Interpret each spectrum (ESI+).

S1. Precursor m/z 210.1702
main peaks (above 20% of base peak): 117.091 [C6H13O2+]; 193.143 [C9H21O4+]. other peaks (below 20%): 87.044 [C4H7O2+]; 140.926; 164.107; 165.036; 186.965; 192.101; 194.942; 205.037.
Call: Likely formula C9H20O4 ([M+NH4]+, ion C9H24NO4+). Class: Organooxygen compounds. Estimated probability 0.95. Retention 396 s.
Candidates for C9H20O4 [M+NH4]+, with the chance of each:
  1-[2-(2-hydroxypropoxy)propoxy]propan-2-ol, CC(O)COCC(C)OCC(C)O: 0.12
  3-[3-(3-hydroxypropoxy)propoxy]propan-1-ol, OCCCOCCCOCCCO: 0.08
  something else: 0.80

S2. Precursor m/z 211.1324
main peaks (above 20% of base peak): 95.049 [C6H7O+]; 99.044 [C5H7O2+]; 109.065 [C7H9O+]; 135.080 [C9H11O+]; 169.122 [C10H17O2+]. other peaks (below 20%): 81.070; 93.070 [C7H9+]; 95.086 [C7H11+]; 105.033 [C7H5O+]; 105.070 [C8H9+]; 107.086 [C8H11+]; 109.101 [C8H13+]; 111.080; 123.081 [C8H11O+]; 133.101 [C10H13+]; 149.060 [C9H9O2+]; 151.112 [C10H15O+]; 153.091 [C9H13O2+]; 175.112 [C12H15O+]; 193.084; 193.122 [C12H17O2+]; 211.130.
Call: Composition C12H19O3+; not identified further. Estimated probability 1.00. Retention 402 s.

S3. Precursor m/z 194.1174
main peaks (above 20% of base peak): 106.065 [C7H8N+]; 148.112 [C10H14N+]; 194.118 [C11H16NO2+ (precursor)]. other peaks (below 20%): 79.054; 107.049; 120.081 [C8H10N+]; 133.089; 135.044 [C8H7O2+]; 166.123 [C10H16NO+]; 176.107 [C11H14NO+].
Call: Likely formula C11H15NO2 ([M+H]+, ion C11H16NO2+). Class: Pyridines and derivatives. Estimated probability 0.99. Retention 396 s.

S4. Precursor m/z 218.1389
main peaks (above 20% of base peak): 109.101 [C8H13+]; 155.107 [C9H15O2+]; 172.133 [C9H18NO2+]; 173.117 [C9H17O3+]. other peaks (below 20%): 81.070; 83.086; 85.065; 88.076; 91.054; 93.070; 95.085; 102.091; 106.086; 111.080; 119.085 [C9H11+]; 128.951; 137.096 [C9H13O+]; 176.972; 194.983; 200.128; 200.201; 218.138 [C10H20NO4+ (precursor)].
Call: Composition C10H20NO4+; not identified further. Estimated probability 1.00. Retention 425 s.

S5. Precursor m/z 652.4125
main peaks (above 20% of base peak): 89.060 [C4H9O2+]; 133.086 [C6H13O3+]. other peaks (below 20%): 87.044 [C4H7O2+]; 120.047; 131.070 [C6H11O3+]; 161.156; 177.112 [C8H17O4+]; 192.070; 236.101; 273.122; 635.385 [C28H59O15+].
Call: Tentative: HO-PEG14-OH (C28H58O15, [M+NH4]+), C(COCCOCCOCCOCCOCCOCCOCCO)OCCOCCOCCOCCOCCOCCO, or a close isomer. Retention 418 s.

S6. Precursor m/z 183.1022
main peaks (above 20% of base peak): 95.085 [C7H11+]; 113.964; 119.086 [C9H11+]; 123.080 [C8H11O+]; 131.974. other peaks (below 20%): 81.070 [C6H9+]; 93.070 [C7H9+]; 95.049 [C6H7O+]; 99.044 [C5H7O2+]; 105.070 [C8H9+]; 109.065; 109.101 [C8H13+]; 121.101; 123.044 [C7H7O2+]; 125.060 [C7H9O2+]; 137.096 [C9H13O+]; 141.959; 147.080 [C10H11O+]; 159.969; 165.091 [C10H13O2+]; 165.139; 166.065.
Call: Composition C10H15O3+; not identified further. Estimated probability 0.99. Retention 410 s.

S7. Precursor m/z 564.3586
main peaks (above 20% of base peak): 89.060 [C4H9O2+ (*CCOCCO)]; 133.086 [C6H13O3+ (*CCOCCOCCO)]; 177.112 [C8H17O4+ (*CCOCCOCCOCCO)]. other peaks (below 20%): 87.044 [C4H7O2+]; 107.070; 131.070 [C6H11O3+]; 175.096 [C8H15O4+]; 221.139 [C10H21O5+ (*CCOCCOCCOCCOCCO)]; 265.163 [C12H25O6+ (*CCOCCOCCOCCOCCOCCO)]; 283.174; 447.346; 547.332 [C24H51O13+].
Call: Neutral formula C24H50O13 ([M+NH4]+); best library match dodecaethylene glycol, SMILES OCCOCCOCCOCCOCCOCCOCCOCCOCCOCCOCCOCCO. Retention 409 s.

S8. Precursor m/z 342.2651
main peaks (above 20% of base peak): 114.091 [C6H12NO+]; 132.102 [C6H14NO2+]; 135.117 [C10H15+]; 324.253 [C19H34NO3+]; 342.264 [C19H36NO4+ (precursor)]. other peaks (below 20%): 79.055 [C6H7+]; 81.070; 89.060; 93.070; 95.086; 96.081 [C6H10N+]; 97.065; 105.070; 107.086 [C8H11+]; 119.086 [C9H11+]; 121.102 [C9H13+]; 123.117; 133.086; 133.101 [C10H13+]; 161.959; 175.148 [C13H19+]; 193.160 [C13H21O+].
Call: Composition C19H36NO4+; not identified further. Estimated probability 0.97. Retention 427 s.

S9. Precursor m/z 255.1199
main peaks (above 20% of base peak): 123.042 [C5H8NaO2+]; 181.083 [C8H14NaO3+]; 213.923; 255.120 [C11H20NaO5+ (precursor)]. other peaks (below 20%): 81.070 [C6H9+]; 83.049 [C5H7O+]; 93.070 [C7H9+]; 95.085 [C7H11+]; 99.044 [C5H7O2+]; 107.086 [C8H11+]; 109.065 [C7H9O+]; 109.101 [C8H13+]; 123.081 [C8H11O+]; 133.101 [C10H13+]; 137.096 [C9H13O+]; 139.075 [C8H11O2+]; 153.091 [C9H13O2+]; 206.154; 219.137; 231.933; 237.111 [C11H18NaO4+]; 237.149.
Call: Likely formula C11H20O5 ([M+Na]+, ion C11H20NaO5+). Estimated probability 0.90. Retention 421 s.

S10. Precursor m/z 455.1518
main peaks (above 20% of base peak): 185.042 [C6H10NaO5+]; 347.095; 455.152 [C19H28NaO11+ (precursor)]. other peaks (below 20%): 86.097; 101.897; 140.068; 173.050; 186.003; 201.018; 203.055; 293.103; 294.129; 336.904.
Call: Likely formula C19H28O11 ([M+Na]+, ion C19H28NaO11+). Estimated probability 0.98. Retention 403 s.
Candidates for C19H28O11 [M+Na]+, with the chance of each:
  Cc1ccc(OC2OC(CO)C(O)C(O)C2OC2OC(CO)C(O)C(O)C2O)cc1 (in silico): 0.11
  OCC1OC(OC2C(CO)OC(OCc3ccccc3)C(O)C2O)C(O)C(O)C1O: 0.05
  something else: 0.84

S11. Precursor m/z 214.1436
main peaks (above 20% of base peak): 81.070 [C6H9+]; 95.086 [C7H11+]; 98.060 [C5H8NO+]; 109.065 [C7H9O+]; 109.101 [C8H13+]; 133.101 [C10H13+]; 141.091 [C8H13O2+]; 151.112 [C10H15O+]; 161.133; 169.086 [C9H13O3+]; 179.106 [C11H15O2+]; 179.143; 196.133 [C11H18NO2+]. other peaks (below 20%): 91.054 [C7H7+]; 119.086 [C9H11+]; 135.117 [C10H15+]; 153.128 [C10H17O+]; 168.138 [C10H18NO+]; 172.133 [C9H18NO2+]; 173.117 [C9H17O3+]; 196.169; 214.142 [C11H20NO3+ (precursor)].
Call: Composition C11H20NO3+; not identified further. Estimated probability 0.99. Retention 426 s.

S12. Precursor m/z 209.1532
main peaks (above 20% of base peak): 81.070 [C6H9+]; 84.960; 93.070 [C7H9+]; 99.044 [C5H7O2+]; 99.080 [C6H11O+]; 105.070 [C8H9+]; 107.086 [C8H11+]; 109.065 [C7H9O+]; 109.101 [C8H13+]; 111.080 [C7H11O+]; 119.085 [C9H11+]; 121.101 [C9H13+]; 123.080 [C8H11O+]; 127.075 [C7H11O2+]; 131.086 [C10H11+]; 133.101 [C10H13+]; 151.112 [C10H15O+]; 153.091 [C9H13O2+]; 173.132 [C13H17+]; 191.143 [C13H19O+]; 203.938; 209.153 [C13H21O2+ (precursor)].
Call: Composition C13H21O2+; not identified further. Estimated probability 1.00. Retention 413 s.

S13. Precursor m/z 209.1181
main peaks (above 20% of base peak): 84.960; 93.070 [C7H9+]; 99.044 [C5H7O2+]; 99.080 [C6H11O+]; 105.070 [C8H9+]; 107.085 [C8H11+]; 121.101 [C9H13+]; 125.096 [C8H13O+]; 131.085 [C10H11+]; 133.101 [C10H13+]; 145.101 [C11H13+]; 147.080 [C10H11O+]; 149.096 [C10H13O+]; 151.112 [C10H15O+]; 153.091 [C9H13O2+]; 163.112 [C11H15O+]; 173.133. other peaks (below 20%): 81.070 [C6H9+]; 119.086 [C9H11+]; 123.081 [C8H11O+]; 127.076 [C7H11O2+]; 203.939.
Call: Composition C12H17O3+; not identified further. Estimated probability 0.99. Retention 429 s.

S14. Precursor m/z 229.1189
main peaks (above 20% of base peak): 84.044 [C4H6NO+]; 118.086 [C5H12NO2+]; 183.113 [C9H15N2O2+]. other peaks (below 20%): 90.948; 95.049; 99.044; 138.091 [C8H12NO+]; 141.054; 155.118 [C8H15N2O+]; 211.108 [C10H15N2O3+]; 229.120 [C10H17N2O4+ (precursor)].
Call: Tentative: Pyroglutamylvaline (C10H16N2O4, [M+H]+), CC(C)C(NC(=O)C1CCC(=O)N1)C(=O)O, or a close isomer. Retention 394 s.

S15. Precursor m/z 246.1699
main peaks (above 20% of base peak): 165.091 [C10H13O2+]; 176.972; 181.952; 183.102 [C10H15O3+]; 186.149 [C10H20NO2+]. other peaks (below 20%): 124.147; 151.052; 158.937; 220.235.
Call: Composition C12H24NO4+; not identified further. Estimated probability 0.91. Retention 388 s.

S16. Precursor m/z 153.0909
main peaks (above 20% of base peak): 79.054 [C6H7+]; 81.070 [C6H9+]; 93.070 [C7H9+]; 95.049 [C6H7O+]; 107.086 [C8H11+]; 111.080 [C7H11O+]; 153.091 [C9H13O2+ (precursor)]. other peaks (below 20%): 89.002; 96.995; 97.065 [C6H9O+]; 98.007; 109.065 [C7H9O+]; 109.101 [C8H13+]; 111.044 [C6H7O2+]; 111.968; 117.959; 125.060 [C7H9O2+]; 125.096 [C8H13O+]; 130.017; 130.046; 135.080 [C9H11O+]; 135.117.
Call: Composition C9H13O2+; not identified further. Estimated probability 1.00. Retention 404 s.

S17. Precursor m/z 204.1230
main peaks (above 20% of base peak): 95.085 [C7H11+]; 141.091 [C8H13O2+]; 158.118 [C8H16NO2+]; 159.102 [C8H15O3+]. other peaks (below 20%): 81.070; 97.065; 123.080 [C8H11O+]; 204.122 [C9H18NO4+ (precursor)].
Call: Composition C9H18NO4+; not identified further. Estimated probability 0.99. Retention 388 s.

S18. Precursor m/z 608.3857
main peaks (above 20% of base peak): 89.060 [C4H9O2+]; 133.086 [C6H13O3+]. other peaks (below 20%): 86.096; 87.044 [C4H7O2+]; 131.070; 175.097; 177.112 [C8H17O4+]; 219.123 [C10H19O5+]; 221.138 [C10H21O5+]; 447.346; 547.333; 591.359.
Call: Tentative: HO-PEG13-OH (C26H54O14, [M+NH4]+), OCCOCCOCCOCCOCCOCCOCCOCCOCCOCCOCCOCCOCCO, or a close isomer. Retention 413 s.

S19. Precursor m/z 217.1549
main peaks (above 20% of base peak): 85.040 [C3H5N2O+]; 89.035 [C2H5N2O2+]; 128.143 [C8H18N+]; 139.112 [C9H15O+]; 156.138 [C9H18NO+]; 217.155 [C10H21N2O3+ (precursor)]. other peaks (below 20%): 79.054 [C6H7+]; 81.070 [C6H9+]; 83.049 [C5H7O+]; 85.101 [C6H13+]; 87.055 [C3H7N2O+]; 93.070 [C7H9+]; 95.086 [C7H11+]; 97.065 [C6H9O+]; 100.039; 112.039; 113.096 [C7H13O+]; 121.101 [C9H13+]; 138.128 [C9H16N+]; 157.123 [C9H17O2+]; 182.117 [C10H16NO2+]; 199.144 [C10H19N2O2+].
Call: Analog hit: prima-1 | O=C1C2CCN(CC2)C1(CO)CO | [M+NH4]+ | delta +14.0157 | +CH2. So [M+NH4]+ of C10H17NO3. Treat the relationship as a lead only. Retention 408 s.

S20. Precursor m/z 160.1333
main peaks (above 20% of base peak): 83.086 [C6H11+]; 97.101 [C7H13+]; 107.086 [C8H11+]; 125.096 [C8H13O+]. other peaks (below 20%): 79.054 [C6H7+]; 81.070 [C6H9+]; 83.049; 86.060 [C4H8NO+]; 95.085; 100.076 [C5H10NO+]; 100.112 [C6H14N+]; 113.964; 129.952; 142.123 [C8H16NO+]; 143.107 [C8H15O2+]; 147.963; 160.133 [C8H18NO2+ (precursor)].
Call: Composition C8H18NO2+; not identified further. Estimated probability 1.00. Retention 398 s.

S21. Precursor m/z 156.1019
main peaks (above 20% of base peak): 97.065 [C6H9O+]. other peaks (below 20%): 111.080; 114.091; 115.095; 138.091; 139.075 [C8H11O2+]; 156.102 [C8H14NO2+ (precursor)].
Call: Composition C8H14NO2+; not identified further. Estimated probability 1.00. Retention 385 s.

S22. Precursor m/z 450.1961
main peaks (above 20% of base peak): 85.028 [C4H5O2+]; 91.039 [C3H7O3+]; 97.028 [C5H5O2+]; 127.039 [C6H7O3+]; 145.050 [C6H9O4+]; 163.060 [C6H11O5+]; 175.076 [C11H11O2+]. other peaks (below 20%): 86.097; 99.044; 103.039 [C4H7O3+]; 115.039; 121.065 [C8H9O+]; 145.065 [C10H9O+]; 147.080; 149.060; 159.080 [C11H11O+]; 171.081; 173.060; 217.086 [C13H13O3+]; 235.096 [C13H15O4+]; 447.348; 448.349.
Call: Likely formula C19H28O11 ([M+NH4]+, ion C19H32NO11+). Estimated probability 0.99. Retention 409 s.

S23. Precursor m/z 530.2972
main peaks (above 20% of base peak): 127.087 [C6H11N2O+]; 155.082 [C7H11N2O2+]; 229.155 [C11H21N2O3+]. other peaks (below 20%): 86.097 [C5H12N+]; 120.081 [C8H10N+]; 126.055; 138.055 [C7H8NO2+]; 180.992; 183.149 [C10H19N2O+]; 186.076; 204.087; 217.134; 245.130; 256.144; 274.154; 284.139 [C16H18N3O2+]; 302.150 [C16H20N3O3+]; 376.225; 530.296 [C27H40N5O6+ (precursor)].
Call: Likely formula C27H39N5O6 ([M+H]+, ion C27H40N5O6+). Class: Polypeptides. Estimated probability 0.97. Retention 420 s.
Candidates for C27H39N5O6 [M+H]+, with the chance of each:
  CCC(C)C(NC(=O)C1CCCN1C(=O)C(Cc1ccccc1)NC(=O)C1CCCN1C(=O)CN)C(=O)O: 0.49
  CC(C)CC(NC(=O)C1CCCN1C(=O)C(Cc1ccccc1)NC(=O)C1CCCN1C(=O)CN)C(=O)O: 0.21
  something else: 0.30

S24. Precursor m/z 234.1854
main peaks (above 20% of base peak): 216.175 [C15H22N+]; 234.185 [C15H24NO+ (precursor)]. other peaks (below 20%): 146.096; 160.112 [C11H14N+]; 161.120; 174.128.
Call: Likely formula C15H23NO ([M+H]+, ion C15H24NO+). Estimated probability 0.99. Retention 392 s.
Candidates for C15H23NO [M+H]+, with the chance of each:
  Cananodine, Cc1ccc2c(n1)CC(C(C)(C)O)CCC2C: 0.10
  something else: 0.90

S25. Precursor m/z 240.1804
main peaks (above 20% of base peak): 103.075 [C5H11O2+ (*CCOCCOC)]. other peaks (below 20%): 89.060 [C4H9O2+ (*COCCOC)]; 133.086; 147.101 [C7H15O3+ (*CCOCCOCCOC)]; 159.051; 186.061; 195.122; 203.088; 217.039; 223.028; 223.155 [C10H23O5+].
Call: Best structure, with high confidence: Tetraglyme, COCCOCCOCCOCCOC (C10H22O5, [M+NH4]+). Estimated probability 0.96. Retention 410 s.
Candidates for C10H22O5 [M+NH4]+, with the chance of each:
  Tetraglyme, COCCOCCOCCOCCOC: 0.96
  something else: 0.04
